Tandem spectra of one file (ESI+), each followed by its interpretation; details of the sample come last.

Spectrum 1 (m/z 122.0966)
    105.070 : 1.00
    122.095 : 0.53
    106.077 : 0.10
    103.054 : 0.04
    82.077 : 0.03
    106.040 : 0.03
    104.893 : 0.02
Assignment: Composition C8H12N+; not identified further. Estimated probability 1.00. Retention time: 51 s.
Peak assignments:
m/z 122.095 precursor
m/z 105.070 C8H9+

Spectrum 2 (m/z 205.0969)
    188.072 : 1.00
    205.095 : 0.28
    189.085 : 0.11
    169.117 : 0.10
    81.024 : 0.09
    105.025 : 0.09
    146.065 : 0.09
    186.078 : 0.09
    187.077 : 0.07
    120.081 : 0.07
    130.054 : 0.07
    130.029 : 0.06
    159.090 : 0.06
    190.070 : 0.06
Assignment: C11H13N2O2+; most likely C11H12N2O2 as [M+H]+. No structure assigned. Estimated probability 0.93. Retention time: 65 s.
Candidates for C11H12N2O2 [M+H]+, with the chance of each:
2-(1H-indol-3-ylmethylamino)acetic acid, O=C(O)CNCc1c[nH]c2ccccc12: 12%
other: 88%
Peak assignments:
m/z 205.095 precursor
m/z 188.072 C11H10NO2+
m/z 159.090 C10H11N2+
m/z 120.081 C8H10N+

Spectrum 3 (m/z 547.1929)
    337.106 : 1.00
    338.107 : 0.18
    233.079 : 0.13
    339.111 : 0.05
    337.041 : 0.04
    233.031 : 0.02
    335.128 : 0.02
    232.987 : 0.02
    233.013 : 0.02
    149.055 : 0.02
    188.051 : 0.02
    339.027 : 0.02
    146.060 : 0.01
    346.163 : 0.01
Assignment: Unknown. Retention time: 91 s.

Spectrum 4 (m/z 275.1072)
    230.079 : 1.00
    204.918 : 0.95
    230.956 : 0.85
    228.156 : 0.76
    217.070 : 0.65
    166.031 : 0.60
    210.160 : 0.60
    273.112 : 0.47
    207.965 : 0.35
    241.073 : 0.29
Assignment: No annotation. Retention time: 106 s.

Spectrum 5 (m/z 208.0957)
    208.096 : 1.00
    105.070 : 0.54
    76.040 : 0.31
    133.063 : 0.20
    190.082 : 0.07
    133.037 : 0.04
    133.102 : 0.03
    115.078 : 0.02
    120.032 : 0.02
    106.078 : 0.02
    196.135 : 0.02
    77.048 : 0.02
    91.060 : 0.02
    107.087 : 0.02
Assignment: Phenylpropionylglycine, O=C(O)CNC(=O)CCc1ccccc1; C11H13NO3, [M+H]+. No standard was run. Likely class: Carboxylic acids and derivatives. Estimated probability 0.93. Retention time: 165 s.
Candidates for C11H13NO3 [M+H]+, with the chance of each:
Phenylpropionylglycine, O=C(O)CNC(=O)CCc1ccccc1: 93%
other: 7%
Peak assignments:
m/z 208.096 precursor
m/z 133.102 C10H13+
m/z 133.063 C9H9O+
m/z 105.070 C8H9+
m/z 76.040 C2H6NO2+

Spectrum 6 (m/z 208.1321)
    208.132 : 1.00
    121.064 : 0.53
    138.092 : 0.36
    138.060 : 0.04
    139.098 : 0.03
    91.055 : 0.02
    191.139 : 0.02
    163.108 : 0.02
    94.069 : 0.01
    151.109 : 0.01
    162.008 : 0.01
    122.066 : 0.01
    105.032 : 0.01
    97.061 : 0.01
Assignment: Composition C12H18NO2+; not identified further. Likely class: Phenols. Estimated probability 1.00. Retention time: 175 s.
Peak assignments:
m/z 208.132 precursor
m/z 138.092 C8H12NO+
m/z 121.064 C8H9O+

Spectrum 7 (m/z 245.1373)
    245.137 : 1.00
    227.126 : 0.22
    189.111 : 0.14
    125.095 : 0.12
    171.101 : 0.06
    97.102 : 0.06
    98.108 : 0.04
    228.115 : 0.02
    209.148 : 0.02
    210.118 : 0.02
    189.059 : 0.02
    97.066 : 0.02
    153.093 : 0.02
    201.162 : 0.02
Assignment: Composition C12H21O5+; not identified further. Estimated probability 0.96. Retention time: 180 s.
Peak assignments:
m/z 245.137 precursor
m/z 227.126 C12H19O4+
m/z 189.111 C9H17O4+
m/z 171.101 C9H15O3+
m/z 153.093 C9H13O2+
m/z 125.095 C8H13O+
m/z 97.102 C7H13+
m/z 97.066 C6H9O+

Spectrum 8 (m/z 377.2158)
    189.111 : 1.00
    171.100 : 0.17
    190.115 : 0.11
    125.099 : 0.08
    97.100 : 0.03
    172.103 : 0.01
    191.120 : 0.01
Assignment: Composition C18H33O8+; not identified further. Likely class: Fatty Acyls. Estimated probability 1.00. Retention time: 187 s.
Peak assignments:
m/z 189.111 C9H17O4+
m/z 171.100 C9H15O3+

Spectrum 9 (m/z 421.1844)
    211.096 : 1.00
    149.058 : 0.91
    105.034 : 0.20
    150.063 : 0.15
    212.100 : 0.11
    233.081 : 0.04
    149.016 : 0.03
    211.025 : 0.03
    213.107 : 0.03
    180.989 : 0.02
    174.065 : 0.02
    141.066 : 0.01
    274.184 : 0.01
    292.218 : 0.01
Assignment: Composition C22H29O8+; not identified further. Likely class: Benzene and substituted derivatives. Estimated probability 1.00. Retention time: 197 s.
Peak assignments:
m/z 211.096 C11H15O4+
m/z 149.058 C9H9O2+
m/z 105.034 C7H5O+

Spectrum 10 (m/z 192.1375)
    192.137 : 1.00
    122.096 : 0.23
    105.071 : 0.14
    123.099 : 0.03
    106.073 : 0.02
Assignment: C12H18NO+; most likely C12H17NO as [M+H]+. No structure assigned. Estimated probability 0.99. Retention time: 231 s.
Candidates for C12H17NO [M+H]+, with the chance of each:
N-Phenethylisobutyramide, CC(C)C(=O)NCCc1ccccc1: 24%
C4 0 N-Acyl 2-phenylethylamine, CCCC(=O)NCCc1ccccc1: 13%
other: 63%
Peak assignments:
m/z 192.137 precursor
m/z 122.096 C8H12N+
m/z 105.071 C8H9+

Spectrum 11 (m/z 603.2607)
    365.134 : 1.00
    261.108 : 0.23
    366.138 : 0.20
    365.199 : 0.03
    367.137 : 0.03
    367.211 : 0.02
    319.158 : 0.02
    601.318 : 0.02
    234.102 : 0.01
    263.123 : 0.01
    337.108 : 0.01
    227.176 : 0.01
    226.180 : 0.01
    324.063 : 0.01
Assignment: No annotation. Retention time: 245 s.

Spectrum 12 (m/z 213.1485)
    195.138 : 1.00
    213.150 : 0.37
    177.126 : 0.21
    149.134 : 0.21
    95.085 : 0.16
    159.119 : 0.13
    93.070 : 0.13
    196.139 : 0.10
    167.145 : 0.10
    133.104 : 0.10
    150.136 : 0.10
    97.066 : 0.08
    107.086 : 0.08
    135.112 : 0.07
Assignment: C12H21O3+; most likely C12H20O3 as [M+H]+. No structure assigned. Estimated probability 0.94. Retention time: 250 s.
Peak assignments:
m/z 213.150 precursor
m/z 195.138 C12H19O2+
m/z 177.126 C12H17O+
m/z 167.145 C11H19O+
m/z 159.119 C12H15+
m/z 107.086 C8H11+
m/z 97.066 C6H9O+
m/z 95.085 C7H11+
m/z 93.070 C7H9+

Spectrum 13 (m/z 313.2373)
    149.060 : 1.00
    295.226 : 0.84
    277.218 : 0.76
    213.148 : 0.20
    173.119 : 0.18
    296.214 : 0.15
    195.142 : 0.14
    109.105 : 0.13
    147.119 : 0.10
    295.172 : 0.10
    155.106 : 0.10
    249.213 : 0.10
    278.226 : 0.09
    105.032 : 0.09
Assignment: Composition C18H33O4+; not identified further. Estimated probability 1.00. Retention time: 250 s.
Peak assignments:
m/z 295.226 C18H31O3+
m/z 277.218 C18H29O2+
m/z 213.148 C12H21O3+
m/z 173.119 C9H17O3+
m/z 155.106 C9H15O2+
m/z 149.060 C9H9O2+
m/z 105.032 C7H5O+

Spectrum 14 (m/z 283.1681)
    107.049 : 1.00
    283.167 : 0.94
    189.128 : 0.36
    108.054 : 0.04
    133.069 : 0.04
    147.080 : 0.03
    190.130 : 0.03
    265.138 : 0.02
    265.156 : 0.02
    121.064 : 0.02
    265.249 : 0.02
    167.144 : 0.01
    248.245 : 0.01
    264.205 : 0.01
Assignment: Composition C19H23O2+; not identified further. Estimated probability 1.00. Retention time: 261 s.
Candidates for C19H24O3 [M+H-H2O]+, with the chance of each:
Centrolobol, Oc1ccc(CCCCC(O)CCc2ccc(O)cc2)cc1: 10%
other: 90%
Peak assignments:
m/z 283.167 precursor
m/z 189.128 C13H17O+
m/z 107.049 C7H7O+

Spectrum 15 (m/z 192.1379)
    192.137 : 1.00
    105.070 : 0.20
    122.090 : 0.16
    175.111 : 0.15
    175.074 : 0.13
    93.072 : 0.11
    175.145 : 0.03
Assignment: Composition C12H18NO+; not identified further. Estimated probability 0.97. Retention time: 271 s.
Peak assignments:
m/z 192.137 precursor
m/z 175.111 C12H15O+
m/z 105.070 C8H9+
m/z 93.072 C7H9+

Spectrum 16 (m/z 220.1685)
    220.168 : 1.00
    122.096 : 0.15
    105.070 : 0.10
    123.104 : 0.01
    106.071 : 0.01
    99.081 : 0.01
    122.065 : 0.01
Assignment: C14H22NO+; most likely C14H21NO as [M+H]+. No structure assigned. Likely class: Fatty Acyls. Estimated probability 1.00. Retention time: 285 s.
Candidates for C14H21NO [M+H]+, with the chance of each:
3-methyl-N-(2-phenylethyl)pentanamide, CCC(C)CC(=O)NCCc1ccccc1: 13%
Phenylethylamide 219.2, CCCCCC(=O)NCCc1ccccc1: 9%
other: 78%
Peak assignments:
m/z 220.168 precursor
m/z 122.096 C8H12N+
m/z 105.070 C8H9+
m/z 99.081 C6H11O+

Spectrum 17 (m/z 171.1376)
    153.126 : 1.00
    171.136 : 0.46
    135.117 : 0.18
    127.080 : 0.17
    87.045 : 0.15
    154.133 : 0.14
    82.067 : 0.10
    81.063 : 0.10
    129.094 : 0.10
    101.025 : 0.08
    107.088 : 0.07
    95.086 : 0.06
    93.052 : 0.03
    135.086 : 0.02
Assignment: C10H19O2+; most likely C10H18O2 as [M+H]+. No structure assigned. Likely class: Lactones. Estimated probability 0.92. Retention time: 303 s.
Peak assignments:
m/z 153.126 C10H17O+
m/z 135.117 C10H15+
m/z 95.086 C7H11+
m/z 87.045 C4H7O2+

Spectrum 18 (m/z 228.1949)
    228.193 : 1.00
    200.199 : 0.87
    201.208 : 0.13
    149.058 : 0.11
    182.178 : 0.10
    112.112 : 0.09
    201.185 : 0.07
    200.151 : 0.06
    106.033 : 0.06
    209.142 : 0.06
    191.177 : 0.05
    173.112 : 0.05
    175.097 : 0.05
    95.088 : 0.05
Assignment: Composition C13H26NO2+; not identified further. Estimated probability 0.97. Retention time: 308 s.
Peak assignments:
m/z 228.193 precursor
m/z 201.185 C12H25O2+
m/z 200.199 C12H26NO+
m/z 112.112 C7H14N+

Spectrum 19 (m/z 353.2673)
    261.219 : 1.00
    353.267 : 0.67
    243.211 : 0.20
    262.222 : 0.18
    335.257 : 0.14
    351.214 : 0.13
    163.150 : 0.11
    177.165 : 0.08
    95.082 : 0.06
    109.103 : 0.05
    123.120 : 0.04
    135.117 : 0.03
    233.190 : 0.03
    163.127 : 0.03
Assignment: C21H37O4+; most likely C21H36O4 as [M+H]+. No structure assigned. Likely class: Fatty Acyls. Estimated probability 0.95. Retention time: 330 s.
Peak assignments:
m/z 353.267 precursor
m/z 335.257 C21H35O3+
m/z 261.219 C18H29O+
m/z 243.211 C18H27+
m/z 177.165 C13H21+
m/z 163.150 C12H19+
m/z 109.103 C8H13+

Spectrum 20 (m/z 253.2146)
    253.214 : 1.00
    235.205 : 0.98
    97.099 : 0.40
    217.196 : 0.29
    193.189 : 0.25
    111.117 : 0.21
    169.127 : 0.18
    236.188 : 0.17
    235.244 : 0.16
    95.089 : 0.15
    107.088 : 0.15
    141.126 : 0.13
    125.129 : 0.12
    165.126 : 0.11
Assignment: Composition C16H29O2+; not identified further. Estimated probability 0.91. Retention time: 333 s.
Peak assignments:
m/z 253.214 precursor
m/z 235.205 C16H27O+
m/z 217.196 C16H25+
m/z 165.126 C11H17O+
m/z 111.117 C8H15+
m/z 97.099 C7H13+

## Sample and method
Source: Homo sapiens
Acquired on: maXis
Study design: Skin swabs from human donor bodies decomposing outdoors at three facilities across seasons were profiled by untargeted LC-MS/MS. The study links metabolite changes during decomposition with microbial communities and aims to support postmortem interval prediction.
Clinical group: deceased
Treatment: decomposition of donor body outdoors
Method: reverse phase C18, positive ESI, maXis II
Material: skin swab
Extract: 80% methanol
Project: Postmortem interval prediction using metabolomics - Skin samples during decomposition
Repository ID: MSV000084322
